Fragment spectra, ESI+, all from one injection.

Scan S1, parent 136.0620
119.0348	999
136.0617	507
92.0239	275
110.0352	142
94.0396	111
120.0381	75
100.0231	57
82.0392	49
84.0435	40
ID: Ion formula C5H6N5+; adduct and structure open. Estimated probability 1.00. It comes off at 0.8 min.
Peak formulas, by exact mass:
136.0617 = C5H6N5+ precursor
119.0348 = C5H3N4+ (NH3 lost)
94.0396 = C4H4N3+ (CH2N2 lost)
92.0239 = C4H2N3+ (CH4N2 lost)
82.0392 = C3H4N3+ (C2H2N2 lost)

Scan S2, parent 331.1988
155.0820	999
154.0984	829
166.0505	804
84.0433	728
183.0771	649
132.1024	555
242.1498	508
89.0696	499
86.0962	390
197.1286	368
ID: Likely formula C14H26N4O5 ([M+H]+, ion C14H27N4O5+). Estimated probability 0.97. It comes off at 2.8 min.
Peak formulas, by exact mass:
242.1498 = C11H20N3O3+ (C3H7NO2 lost)
197.1286 = C10H17N2O2+ (C4H10N2O3 lost)
183.0771 = C8H11N2O3+ (C6H16N2O2 lost)
166.0505 = C8H8NO3+ (C6H19N3O2 lost)
155.0820 = C7H11N2O2+ (C7H16N2O3 lost)
132.1024 = C6H14NO2+ (C8H13N3O3 lost)
86.0962 = C5H12N+
Structure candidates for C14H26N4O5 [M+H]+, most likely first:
Gln-Ala-Leu, CC(C)CC(NC(=O)C(C)NC(=O)C(N)CCC(N)=O)C(=O)O: 11%
other: 89%

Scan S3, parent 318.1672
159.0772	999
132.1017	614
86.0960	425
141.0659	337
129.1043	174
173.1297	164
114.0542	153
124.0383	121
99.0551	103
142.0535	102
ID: Likely formula C13H23N3O6 ([M+H]+, ion C13H24N3O6+). Likely class: Polypeptides. Estimated probability 0.98. It comes off at 2.9 min.
Peak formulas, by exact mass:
159.0772 = C6H11N2O3+ (C7H13NO3 lost)
141.0659 = C6H9N2O2+ (C7H15NO4 lost)
132.1017 = C6H14NO2+ (C7H10N2O4 lost)
124.0383 = C6H6NO2+ (C7H18N2O4 lost)
114.0542 = C5H8NO2+
99.0551 = C4H7N2O+
86.0960 = C5H12N+
Structure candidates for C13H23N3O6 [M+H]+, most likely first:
Asp-Ala-Ile, CCC(C)C(NC(=O)C(C)NC(=O)C(N)CC(=O)O)C(=O)O: 7%
Asp-Ala-Leu, CC(C)CC(NC(=O)C(C)NC(=O)C(N)CC(=O)O)C(=O)O: 6%
other: 87%

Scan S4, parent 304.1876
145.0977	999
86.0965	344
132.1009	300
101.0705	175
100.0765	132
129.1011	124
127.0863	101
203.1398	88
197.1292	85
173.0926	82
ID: Likely formula C13H25N3O5 ([M+H]+, ion C13H26N3O5+). Estimated probability 0.89. It comes off at 3.0 min.
Peak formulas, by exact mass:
203.1398 = C9H19N2O3+ (C4H7NO2 lost)
197.1292 = C10H17N2O2+ (C3H9NO3 lost)
173.0926 = C7H13N2O3+ (C6H13NO2 lost)
145.0977 = C6H13N2O2+ (C7H13NO3 lost)
132.1009 = C6H14NO2+ (C7H12N2O3 lost)
129.1011 = C6H13N2O+ (C7H13NO4 lost)
127.0863 = C6H11N2O+ (C7H15NO4 lost)
101.0705 = C4H9N2O+
100.0765 = C5H10NO+
86.0965 = C5H12N+
Structure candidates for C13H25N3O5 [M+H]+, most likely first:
Thr-Ala-Leu, CC(C)CC(NC(=O)C(C)NC(=O)C(N)C(C)O)C(=O)O: 10%
Thr-Ala-Ile, CCC(C)C(NC(=O)C(C)NC(=O)C(N)C(C)O)C(=O)O: 10%
other: 80%

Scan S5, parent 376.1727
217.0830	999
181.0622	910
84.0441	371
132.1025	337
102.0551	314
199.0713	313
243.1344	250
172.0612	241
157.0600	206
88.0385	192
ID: Likely formula C15H25N3O8 ([M+H]+, ion C15H26N3O8+). Likely class: Polypeptides. Estimated probability 0.97. It comes off at 3.0 min.
Peak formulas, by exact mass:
243.1344 = C11H19N2O4+ (C4H7NO4 lost)
217.0830 = C8H13N2O5+ (C7H13NO3 lost)
199.0713 = C8H11N2O4+ (C7H15NO4 lost)
181.0622 = C11H7N3+•
172.0612 = C7H10NO4+
157.0600 = C6H9N2O3+
132.1025 = C6H14NO2+
102.0551 = C4H8NO2+
88.0385 = C3H6NO2+
84.0441 = C4H6NO+
Structure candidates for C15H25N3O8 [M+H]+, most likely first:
Asp-Glu-Leu, CC(C)CC(NC(=O)C(CCC(=O)O)NC(=O)C(N)CC(=O)O)C(=O)O: 10%
Asp-Glu-Ile, CCC(C)C(NC(=O)C(CCC(=O)O)NC(=O)C(N)CC(=O)O)C(=O)O: 7%
Glu-Asp-Ile, CCC(C)C(NC(=O)C(CC(=O)O)NC(=O)C(N)CCC(=O)O)C(=O)O: 4%
other: 79%

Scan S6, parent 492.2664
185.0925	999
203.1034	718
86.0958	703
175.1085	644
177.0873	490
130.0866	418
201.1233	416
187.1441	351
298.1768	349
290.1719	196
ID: Likely formula C20H37N5O9 ([M+H]+, ion C20H38N5O9+). Estimated probability 1.00. It comes off at 3.2 min.
Peak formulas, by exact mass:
298.1768 = C14H24N3O4+ (C6H14N2O5 lost)
290.1719 = C12H24N3O5+
203.1034 = C8H15N2O4+
201.1233 = C9H17N2O3+
187.1441 = C9H19N2O2+
185.0925 = C8H13N2O3+
177.0873 = C6H13N2O4+
175.1085 = C7H15N2O3+
130.0866 = C6H12NO2+
86.0958 = C5H12N+

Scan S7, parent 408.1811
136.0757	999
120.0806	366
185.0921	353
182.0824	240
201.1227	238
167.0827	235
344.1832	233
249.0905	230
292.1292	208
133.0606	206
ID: Ion C17H23FN7O4+; neutral C17H22FN7O4, RDBE 10; structure open. It comes off at 3.2 min.
Peak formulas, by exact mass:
201.1227 = C9H17N2O3+
167.0827 = C5H12FN2O3+
133.0606 = C4H9N2O3+

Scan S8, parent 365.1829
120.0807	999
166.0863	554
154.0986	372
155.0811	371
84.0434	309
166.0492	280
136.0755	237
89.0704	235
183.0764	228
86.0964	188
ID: Likely formula C17H24N4O5 ([M+H]+, ion C17H25N4O5+). Estimated probability 0.99. It comes off at 3.3 min.
Peak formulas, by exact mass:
183.0764 = C8H11N2O3+ (C9H14N2O2 lost)
166.0863 = C9H12NO2+ (C8H13N3O3 lost)
166.0492 = C8H8NO3+ (C9H17N3O2 lost)
155.0811 = C7H11N2O2+
136.0755 = C8H10NO+
89.0704 = C3H9N2O+
86.0964 = C5H12N+
84.0434 = C4H6NO+
Structure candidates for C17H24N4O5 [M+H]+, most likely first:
Ala-Gln-Phe, CC(N)C(=O)NC(CCC(N)=O)C(=O)NC(Cc1ccccc1)C(=O)O: 49%
other: 51%

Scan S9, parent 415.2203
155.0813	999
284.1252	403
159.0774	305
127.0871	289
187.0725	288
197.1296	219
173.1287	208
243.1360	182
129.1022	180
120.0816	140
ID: Likely formula C18H30N4O7 ([M+H]+, ion C18H31N4O7+). Estimated probability 0.95. It comes off at 3.3 min.
Peak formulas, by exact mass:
173.1287 = C8H17N2O2+
155.0813 = C7H11N2O2+
129.1022 = C6H13N2O+
127.0871 = C6H11N2O+
Structure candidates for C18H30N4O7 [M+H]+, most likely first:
CC(C)CC(NC(=O)C(CCC(=O)O)NC(=O)CNC(=O)C1CCCN1)C(=O)O (in silico): 6%
CCC(C)C(NC(=O)C(CCC(=O)O)NC(=O)CNC(=O)C1CCCN1)C(=O)O (in silico): 5%
other: 89%

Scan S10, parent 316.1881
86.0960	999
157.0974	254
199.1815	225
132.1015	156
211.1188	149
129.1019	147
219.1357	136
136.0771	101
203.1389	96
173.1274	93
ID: Likely formula C14H25N3O5 ([M+H]+, ion C14H26N3O5+). Estimated probability 0.94. It comes off at 3.3 min.
Peak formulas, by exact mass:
219.1357 = C12H17N3O+•
211.1188 = C11H17NO3+•
203.1389 = C9H19N2O3+ (C5H7NO2 lost)
199.1815 = C11H23N2O+ (C3H3NO4 lost)
173.1274 = C8H17N2O2+ (C6H9NO3 lost)
157.0974 = C7H13N2O2+ (C7H13NO3 lost)
132.1015 = C6H14NO2+ (C8H12N2O3 lost)
129.1019 = C6H13N2O+ (C8H13NO4 lost)
86.0960 = C5H12N+

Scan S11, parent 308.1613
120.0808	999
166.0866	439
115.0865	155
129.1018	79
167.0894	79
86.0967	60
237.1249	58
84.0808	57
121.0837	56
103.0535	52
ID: Likely formula C15H21N3O4 ([M+H]+, ion C15H22N3O4+). Estimated probability 0.99. It comes off at 3.4 min.
Peak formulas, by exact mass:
166.0866 = C9H12NO2+ (C6H10N2O2 lost)
129.1018 = C6H13N2O+ (C9H9NO3 lost)
115.0865 = C5H11N2O+ (C10H11NO3 lost)
103.0535 = C8H7+
86.0967 = C5H12N+
84.0808 = C5H10N+

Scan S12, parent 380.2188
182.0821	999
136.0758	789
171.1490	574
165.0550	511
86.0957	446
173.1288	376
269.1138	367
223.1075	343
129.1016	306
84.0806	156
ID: Likely formula C19H29N3O5 ([M+H]+, ion C19H30N3O5+). Estimated probability 0.96. It comes off at 3.4 min.
Peak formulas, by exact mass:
269.1138 = C12H17N2O5+ (C7H13N lost)
223.1075 = C11H15N2O3+ (C8H15NO2 lost)
182.0821 = C9H12NO3+ (C10H18N2O2 lost)
173.1288 = C8H17N2O2+
171.1490 = C9H19N2O+
165.0550 = C9H9O3+
136.0758 = C8H10NO+
129.1016 = C6H13N2O+
86.0957 = C5H12N+
84.0806 = C5H10N+

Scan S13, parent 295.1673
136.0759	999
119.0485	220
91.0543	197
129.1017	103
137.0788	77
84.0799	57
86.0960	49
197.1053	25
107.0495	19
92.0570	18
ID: [M+H]+ of C15H22N2O4: H-Tyr-Leu-OH, CC(C)CC(NC(=O)C(N)Cc1ccc(O)cc1)C(=O)O, or an isomer much like it. Likely class: Carboxylic acids and derivatives. Estimated probability 0.93. It comes off at 3.5 min.
Peak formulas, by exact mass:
136.0759 = C8H10NO+ (C7H13NO3 lost)
129.1017 = C6H13N2O+ (C9H10O3 lost)
119.0485 = C8H7O+ (C7H16N2O3 lost)
91.0543 = C7H7+
86.0960 = C5H12N+
84.0799 = C5H10N+
Structure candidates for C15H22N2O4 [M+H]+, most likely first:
H-Tyr-Leu-OH, CC(C)CC(NC(=O)C(N)Cc1ccc(O)cc1)C(=O)O: 40%
H-Tyr-Ile-OH, CCC(C)C(NC(=O)C(N)Cc1ccc(O)cc1)C(=O)O: 9%
other: 51%

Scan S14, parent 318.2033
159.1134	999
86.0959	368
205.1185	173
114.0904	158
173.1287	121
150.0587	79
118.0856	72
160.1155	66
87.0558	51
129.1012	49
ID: Likely formula C14H27N3O5 ([M+H]+, ion C14H28N3O5+). Estimated probability 0.95. It comes off at 3.5 min.
Peak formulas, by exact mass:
205.1185 = C8H17N2O4+ (C6H11NO lost)
173.1287 = C8H17N2O2+ (C6H11NO3 lost)
159.1134 = C7H15N2O2+ (C7H13NO3 lost)
129.1012 = C6H13N2O+ (C8H15NO4 lost)
118.0856 = C5H12NO2+
114.0904 = C6H12NO+
87.0558 = C3H7N2O+
86.0959 = C5H12N+
Structure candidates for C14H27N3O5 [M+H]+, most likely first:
Ser-Val-Leu, CC(C)CC(NC(=O)C(NC(=O)C(N)CO)C(C)C)C(=O)O: 9%
Leu-Ser-Val, CC(C)CC(N)C(=O)NC(CO)C(=O)NC(C(=O)O)C(C)C: 4%
other: 87%

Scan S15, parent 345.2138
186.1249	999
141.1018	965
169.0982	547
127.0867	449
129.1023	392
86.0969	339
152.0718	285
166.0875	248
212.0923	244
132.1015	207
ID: Likely formula C15H28N4O5 ([M+H]+, ion C15H29N4O5+). Estimated probability 0.94. It comes off at 3.5 min.
Peak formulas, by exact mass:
212.0923 = C10H14NO4+ (C5H15N3O lost)
141.1018 = C7H13N2O+
132.1015 = C6H14NO2+
129.1023 = C6H13N2O+
127.0867 = C6H11N2O+
86.0969 = C5H12N+
Structure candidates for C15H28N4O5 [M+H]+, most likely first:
Asn-Val-Leu, CC(C)CC(NC(=O)C(NC(=O)C(N)CC(N)=O)C(C)C)C(=O)O: 19%
Asn-Val-Ile, CCC(C)C(NC(=O)C(NC(=O)C(N)CC(N)=O)C(C)C)C(=O)O: 5%
other: 76%

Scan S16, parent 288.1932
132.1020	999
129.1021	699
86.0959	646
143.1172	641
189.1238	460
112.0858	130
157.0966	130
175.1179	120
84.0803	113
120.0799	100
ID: Likely formula C13H25N3O4 ([M+H]+, ion C13H26N3O4+). Estimated probability 0.96. It comes off at 3.6 min.
Peak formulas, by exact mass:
189.1238 = C8H17N2O3+ (C5H9NO lost)
157.0966 = C7H13N2O2+ (C6H13NO2 lost)
143.1172 = C7H15N2O+ (C6H11NO3 lost)
132.1020 = C6H14NO2+ (C7H12N2O2 lost)
129.1021 = C6H13N2O+ (C7H13NO3 lost)
112.0858 = C5H10N3+ (C8H16O4 lost)
86.0959 = C5H12N+
84.0803 = C5H10N+

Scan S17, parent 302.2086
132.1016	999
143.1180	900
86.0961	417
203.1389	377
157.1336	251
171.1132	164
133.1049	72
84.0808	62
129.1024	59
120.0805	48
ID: Likely formula C14H27N3O4 ([M+H]+, ion C14H28N3O4+). Estimated probability 0.96. It comes off at 3.6 min.
Peak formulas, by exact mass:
203.1389 = C9H19N2O3+ (C5H9NO lost)
171.1132 = C8H15N2O2+ (C6H13NO2 lost)
157.1336 = C8H17N2O+ (C6H11NO3 lost)
143.1180 = C7H15N2O+ (C7H13NO3 lost)
132.1016 = C6H14NO2+ (C8H14N2O2 lost)
129.1024 = C6H13N2O+ (C8H15NO3 lost)
86.0961 = C5H12N+
84.0808 = C5H10N+
Structure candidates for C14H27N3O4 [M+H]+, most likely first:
Ala-Val-Leu, CC(C)CC(NC(=O)C(NC(=O)C(C)N)C(C)C)C(=O)O: 9%
Ala-Val-Ile, CCC(C)C(NC(=O)C(NC(=O)C(C)N)C(C)C)C(=O)O: 6%
other: 85%

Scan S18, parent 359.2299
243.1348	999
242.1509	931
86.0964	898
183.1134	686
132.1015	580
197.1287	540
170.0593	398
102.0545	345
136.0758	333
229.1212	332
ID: Likely formula C16H30N4O5 ([M+H]+, ion C16H31N4O5+). Estimated probability 0.96. It comes off at 3.6 min.
Peak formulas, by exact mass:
243.1348 = C11H19N2O4+ (C5H12N2O lost)
197.1287 = C10H17N2O2+ (C6H14N2O3 lost)
183.1134 = C9H15N2O2+ (C7H16N2O3 lost)
170.0593 = C11H8NO+ (C5H23N3O4 lost)
136.0758 = C8H10NO+
132.1015 = C6H14NO2+
102.0545 = C4H8NO2+
86.0964 = C5H12N+
Structure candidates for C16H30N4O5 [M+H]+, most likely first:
Val-Gln-Leu, CC(C)CC(NC(=O)C(CCC(N)=O)NC(=O)C(N)C(C)C)C(=O)O: 12%
Val-Gln-Ile, CCC(C)C(NC(=O)C(CCC(N)=O)NC(=O)C(N)C(C)C)C(=O)O: 6%
other: 82%

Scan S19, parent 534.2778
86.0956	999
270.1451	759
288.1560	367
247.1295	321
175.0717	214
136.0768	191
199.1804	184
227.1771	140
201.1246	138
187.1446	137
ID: Likely formula C22H39N5O10 ([M+H]+, ion C22H40N5O10+). Estimated probability 0.93. It comes off at 3.6 min.
Peak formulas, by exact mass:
288.1560 = C12H22N3O5+
270.1451 = C12H20N3O4+
247.1295 = C10H19N2O5+
201.1246 = C12H15N3+•
199.1804 = C11H23N2O+
187.1446 = C9H19N2O2+
175.0717 = C6H11N2O4+
86.0956 = C5H12N+

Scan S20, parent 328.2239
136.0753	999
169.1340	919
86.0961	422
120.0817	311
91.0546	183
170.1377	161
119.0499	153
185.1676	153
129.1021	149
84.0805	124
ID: Likely formula C16H29N3O4 ([M+H]+, ion C16H30N3O4+). Estimated probability 0.98. It comes off at 3.7 min.
Peak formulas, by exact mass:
169.1340 = C9H17N2O+ (C7H13NO3 lost)
136.0753 = C8H10NO+ (C8H20N2O3 lost)
129.1021 = C6H13N2O+ (C10H17NO3 lost)
119.0499 = C8H7O+
91.0546 = C7H7+
86.0961 = C5H12N+
84.0805 = C5H10N+

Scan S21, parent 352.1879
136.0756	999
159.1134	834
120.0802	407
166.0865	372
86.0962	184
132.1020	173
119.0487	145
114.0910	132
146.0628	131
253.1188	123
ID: Likely formula C17H25N3O5 ([M+H]+, ion C17H26N3O5+). Estimated probability 0.97. It comes off at 3.7 min.
Peak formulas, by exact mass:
253.1188 = C12H17N2O4+ (C5H9NO lost)
166.0865 = C9H12NO2+ (C8H14N2O3 lost)
159.1134 = C7H15N2O2+ (C10H11NO3 lost)
136.0756 = C8H10NO+
132.1020 = C6H14NO2+
119.0487 = C8H7O+
114.0910 = C6H12NO+
86.0962 = C5H12N+

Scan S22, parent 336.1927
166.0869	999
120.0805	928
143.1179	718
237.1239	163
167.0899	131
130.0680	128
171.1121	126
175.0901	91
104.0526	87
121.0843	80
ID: Likely formula C17H25N3O4 ([M+H]+, ion C17H26N3O4+). Estimated probability 0.95. It comes off at 3.8 min.
Peak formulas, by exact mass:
237.1239 = C12H17N2O3+ (C5H9NO lost)
171.1121 = C8H15N2O2+ (C9H11NO2 lost)
166.0869 = C9H12NO2+ (C8H14N2O2 lost)
143.1179 = C7H15N2O+ (C10H11NO3 lost)
Structure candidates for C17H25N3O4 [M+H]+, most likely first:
Gly-Leu-Phe, CC(C)CC(NC(=O)CN)C(=O)NC(Cc1ccccc1)C(=O)O: 20%
Leu-Gly-Phe, CC(C)CC(N)C(=O)NCC(=O)NC(Cc1ccccc1)C(=O)O: 5%
Val-Ala-Phe, CC(NC(=O)C(N)C(C)C)C(=O)NC(Cc1ccccc1)C(=O)O: 4%
other: 71%

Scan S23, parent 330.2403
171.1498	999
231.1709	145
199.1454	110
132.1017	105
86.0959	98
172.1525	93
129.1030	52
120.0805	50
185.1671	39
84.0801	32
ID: Likely formula C16H31N3O4 ([M+H]+, ion C16H32N3O4+). Estimated probability 0.96. It comes off at 3.8 min.
Peak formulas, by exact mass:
231.1709 = C11H23N2O3+ (C5H9NO lost)
171.1498 = C9H19N2O+ (C7H13NO3 lost)
132.1017 = C6H14NO2+ (C10H18N2O2 lost)
129.1030 = C6H13N2O+
86.0959 = C5H12N+
Structure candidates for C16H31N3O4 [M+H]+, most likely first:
Val-Val-Ile, CCC(C)C(NC(=O)C(NC(=O)C(N)C(C)C)C(C)C)C(=O)O: 25%
Val-Val-Leu, CC(C)CC(NC(=O)C(NC(=O)C(N)C(C)C)C(C)C)C(=O)O: 16%
other: 59%

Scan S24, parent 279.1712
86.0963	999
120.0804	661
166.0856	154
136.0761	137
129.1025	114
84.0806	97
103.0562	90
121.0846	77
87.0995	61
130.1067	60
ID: Level 3: C15H22N2O3 | [M+H]+ | H-Leu-Phe-OH or isomer | CC(C)CC(N)C(=O)NC(Cc1ccccc1)C(=O)O. Compound class: Organic acids and derivatives / Carboxylic acids and derivatives. It comes off at 3.9 min.
Peak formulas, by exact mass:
166.0856 = C9H12NO2+ (C6H11NO lost)
136.0761 = C8H10NO+ (C7H13NO2 lost)
129.1025 = C6H13N2O+ (C9H10O2 lost)
86.0963 = C5H12N+ (C10H11NO3 lost)
84.0806 = C5H10N+ (C10H13NO3 lost)

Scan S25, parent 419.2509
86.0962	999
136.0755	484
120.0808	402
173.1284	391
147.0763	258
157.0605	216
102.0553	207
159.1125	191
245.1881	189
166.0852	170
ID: Likely formula C18H34N4O7 ([M+H]+, ion C18H35N4O7+). Likely class: Polypeptides. Estimated probability 0.94. It comes off at 3.9 min.
Peak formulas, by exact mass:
173.1284 = C8H17N2O2+
166.0852 = C9H12NO2+
159.1125 = C7H15N2O2+
157.0605 = C6H9N2O3+
147.0763 = C5H11N2O3+
136.0755 = C8H10NO+
102.0553 = C4H8NO2+
86.0962 = C5H12N+

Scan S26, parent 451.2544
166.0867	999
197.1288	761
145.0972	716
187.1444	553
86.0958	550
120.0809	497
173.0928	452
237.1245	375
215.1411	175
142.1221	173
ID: Likely formula C22H34N4O6 ([M+H]+, ion C22H35N4O6+). Estimated probability 0.98. It comes off at 3.9 min.
Peak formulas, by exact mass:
237.1245 = C12H17N2O3+
215.1411 = C13H17N3+•
197.1288 = C10H17N2O2+
187.1444 = C9H19N2O2+
173.0928 = C7H13N2O3+
166.0867 = C9H12NO2+
145.0972 = C6H13N2O2+
142.1221 = C8H16NO+
86.0958 = C5H12N+
Structure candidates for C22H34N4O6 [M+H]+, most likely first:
CC(C)CC(N)C(=O)NC(C(=O)NC(C)C(=O)NC(Cc1ccccc1)C(=O)O)C(C)O (in silico): 14%
CCC(C)C(N)C(=O)NC(C(=O)NC(C)C(=O)NC(Cc1ccccc1)C(=O)O)C(C)O (in silico): 7%
other: 79%

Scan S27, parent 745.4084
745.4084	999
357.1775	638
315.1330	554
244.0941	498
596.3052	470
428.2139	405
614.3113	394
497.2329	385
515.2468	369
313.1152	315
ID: No annotation. It comes off at 4.0 min.

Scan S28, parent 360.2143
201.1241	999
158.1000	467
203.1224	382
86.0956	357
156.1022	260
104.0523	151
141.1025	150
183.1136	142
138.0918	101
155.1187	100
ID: Likely formula C16H29N3O6 ([M+H]+, ion C16H30N3O6+). Likely class: Polypeptides. Estimated probability 0.97. It comes off at 4.0 min.
Peak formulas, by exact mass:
201.1241 = C9H17N2O3+ (C7H13NO3 lost)
183.1136 = C9H15N2O2+ (C7H15NO4 lost)
156.1022 = C8H14NO2+
155.1187 = C8H15N2O+
141.1025 = C7H13N2O+
138.0918 = C8H12NO+
86.0956 = C5H12N+

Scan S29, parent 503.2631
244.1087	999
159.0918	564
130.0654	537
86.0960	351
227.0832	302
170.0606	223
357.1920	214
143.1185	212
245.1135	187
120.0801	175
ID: Likely formula C24H34N6O6 ([M+H]+, ion C24H35N6O6+). Likely class: Polypeptides. Estimated probability 0.96. It comes off at 4.0 min.
Peak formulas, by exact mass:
357.1920 = C19H25N4O3+ (C5H10N2O3 lost)
244.1087 = C13H14N3O2+
170.0606 = C11H8NO+
159.0918 = C10H11N2+
143.1185 = C7H15N2O+
130.0654 = C9H8N+
86.0960 = C5H12N+
Structure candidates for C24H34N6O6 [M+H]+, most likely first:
CC(C)CC(NC(=O)CNC(=O)C(N)Cc1c[nH]c2ccccc12)C(=O)NC(CCC(N)=O)C(=O)O (in silico): 11%
CCC(C)C(NC(=O)CNC(=O)C(N)Cc1c[nH]c2ccccc12)C(=O)NC(CCC(N)=O)C(=O)O (in silico): 4%
other: 85%

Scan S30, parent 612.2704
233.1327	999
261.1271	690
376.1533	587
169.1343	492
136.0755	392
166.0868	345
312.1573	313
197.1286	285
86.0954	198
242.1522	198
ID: Likely formula C27H41N5O9S ([M+H]+, ion C27H42N5O9S+). Estimated probability 0.91. It comes off at 4.0 min.
Peak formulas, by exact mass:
376.1533 = C15H26N3O6S+
197.1286 = C10H17N2O2+
169.1343 = C9H17N2O+
166.0868 = C9H12NO2+
136.0755 = C8H10NO+
86.0954 = C5H12N+

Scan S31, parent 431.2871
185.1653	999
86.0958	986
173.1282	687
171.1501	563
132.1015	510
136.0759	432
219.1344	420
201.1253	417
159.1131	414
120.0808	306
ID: Likely formula C20H38N4O6 ([M+H]+, ion C20H39N4O6+). Estimated probability 0.95. It comes off at 4.1 min.
Peak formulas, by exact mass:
219.1344 = C9H19N2O4+
201.1253 = C12H15N3+•
185.1653 = C10H21N2O+
173.1282 = C8H17N2O2+
171.1501 = C9H19N2O+
159.1131 = C7H15N2O2+
136.0759 = C8H10NO+
132.1015 = C6H14NO2+
86.0958 = C5H12N+

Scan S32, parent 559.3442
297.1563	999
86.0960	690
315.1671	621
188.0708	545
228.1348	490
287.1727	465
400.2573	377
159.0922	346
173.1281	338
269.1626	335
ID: Likely formula C25H46N6O8 ([M+H]+, ion C25H47N6O8+). Estimated probability 0.92. It comes off at 4.1 min.
Peak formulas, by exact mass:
315.1671 = C13H23N4O5+
297.1563 = C13H21N4O4+
228.1348 = C10H18N3O3+
188.0708 = C11H10NO2+
173.1281 = C8H17N2O2+
159.0922 = C10H11N2+
86.0960 = C5H12N+

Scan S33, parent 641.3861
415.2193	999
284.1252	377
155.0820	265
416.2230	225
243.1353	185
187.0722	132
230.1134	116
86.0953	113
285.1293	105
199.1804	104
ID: Likely formula C30H52N6O9 ([M+H]+, ion C30H53N6O9+). Estimated probability 0.92. It comes off at 4.2 min.
Peak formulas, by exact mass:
415.2193 = C18H31N4O7+
230.1134 = C9H16N3O4+
199.1804 = C11H23N2O+
155.0820 = C7H11N2O2+
86.0953 = C5H12N+

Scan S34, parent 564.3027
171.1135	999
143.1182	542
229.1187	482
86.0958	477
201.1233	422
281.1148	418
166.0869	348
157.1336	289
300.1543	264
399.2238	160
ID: Likely formula C27H41N5O8 ([M+H]+, ion C27H42N5O8+). Estimated probability 0.98. It comes off at 4.3 min.
Peak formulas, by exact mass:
399.2238 = C18H31N4O6+ (C9H11NO2 lost)
300.1543 = C13H22N3O5+
229.1187 = C10H17N2O4+
201.1233 = C9H17N2O3+
171.1135 = C8H15N2O2+
166.0869 = C9H12NO2+
157.1336 = C8H17N2O+
143.1182 = C7H15N2O+
86.0958 = C5H12N+

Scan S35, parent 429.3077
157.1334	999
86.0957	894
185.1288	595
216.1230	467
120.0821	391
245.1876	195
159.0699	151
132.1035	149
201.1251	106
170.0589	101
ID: Likely formula C21H40N4O5 ([M+H]+, ion C21H41N4O5+). Likely class: Polypeptides. Estimated probability 0.92. It comes off at 4.3 min.
Peak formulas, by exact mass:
216.1230 = C10H18NO4+
201.1251 = C12H15N3+•
185.1288 = C9H17N2O2+
157.1334 = C8H17N2O+
86.0957 = C5H12N+
Structure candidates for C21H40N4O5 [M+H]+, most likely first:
CC(C)CC(NC(=O)C(CC(C)C)NC(=O)C(CC(C)C)NC(=O)C(C)N)C(=O)O (in silico): 9%
CCC(C)C(NC(=O)C(CC(C)C)NC(=O)C(CC(C)C)NC(=O)C(C)N)C(=O)O (in silico): 3%
other: 88%

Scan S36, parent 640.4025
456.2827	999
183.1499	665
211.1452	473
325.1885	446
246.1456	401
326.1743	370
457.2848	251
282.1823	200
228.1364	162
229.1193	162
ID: Likely formula C30H53N7O8 ([M+H]+, ion C30H54N7O8+). Likely class: Polypeptides. Estimated probability 0.98. It comes off at 4.3 min.
Peak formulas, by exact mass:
456.2827 = C21H38N5O6+ (C9H16N2O2 lost)
326.1743 = C20H24NO3+
211.1452 = C11H19N2O2+
183.1499 = C10H19N2O+

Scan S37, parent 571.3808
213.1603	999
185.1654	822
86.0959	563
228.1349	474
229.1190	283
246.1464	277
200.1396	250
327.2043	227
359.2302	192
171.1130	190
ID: Likely formula C27H50N6O7 ([M+H]+, ion C27H51N6O7+). Estimated probability 0.98. It comes off at 4.4 min.
Peak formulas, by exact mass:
228.1349 = C10H18N3O3+
213.1603 = C11H21N2O2+
200.1396 = C9H18N3O2+
185.1654 = C10H21N2O+
171.1130 = C8H15N2O2+
86.0959 = C5H12N+

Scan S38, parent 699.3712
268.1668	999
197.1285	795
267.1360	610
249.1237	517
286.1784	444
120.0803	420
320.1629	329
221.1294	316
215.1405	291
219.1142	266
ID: Likely formula C35H50N6O9 ([M+H]+, ion C35H51N6O9+). Estimated probability 0.97. It comes off at 4.5 min.
Peak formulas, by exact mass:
249.1237 = C13H17N2O3+
221.1294 = C12H17N2O2+
215.1405 = C13H17N3+•
197.1285 = C10H17N2O2+
Structure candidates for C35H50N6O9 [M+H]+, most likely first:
CC(C)CC(N)C(=O)NC(C(=O)NC(C)C(=O)NC(Cc1ccccc1)C(=O)NC(C(=O)NC(Cc1ccccc1)C(=O)O)C(C)O)C(C)O (in silico): 19%
CC(C)CC(NC(=O)C(NC(=O)C(C)N)C(C)O)C(=O)NC(Cc1ccccc1)C(=O)NC(C(=O)NC(Cc1ccccc1)C(=O)O)C(C)O (in silico): 3%
other: 78%

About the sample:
Organism or sample type: Kyphosus vaigiensis
Instrument: maXis
Preparation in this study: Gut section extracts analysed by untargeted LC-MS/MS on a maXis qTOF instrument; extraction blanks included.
Material: stomach
Treatment: Gracilaria diet
Setting: farmed
Study: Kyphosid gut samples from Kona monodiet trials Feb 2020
Tags: fish, seaweed, digestion, metabolomics
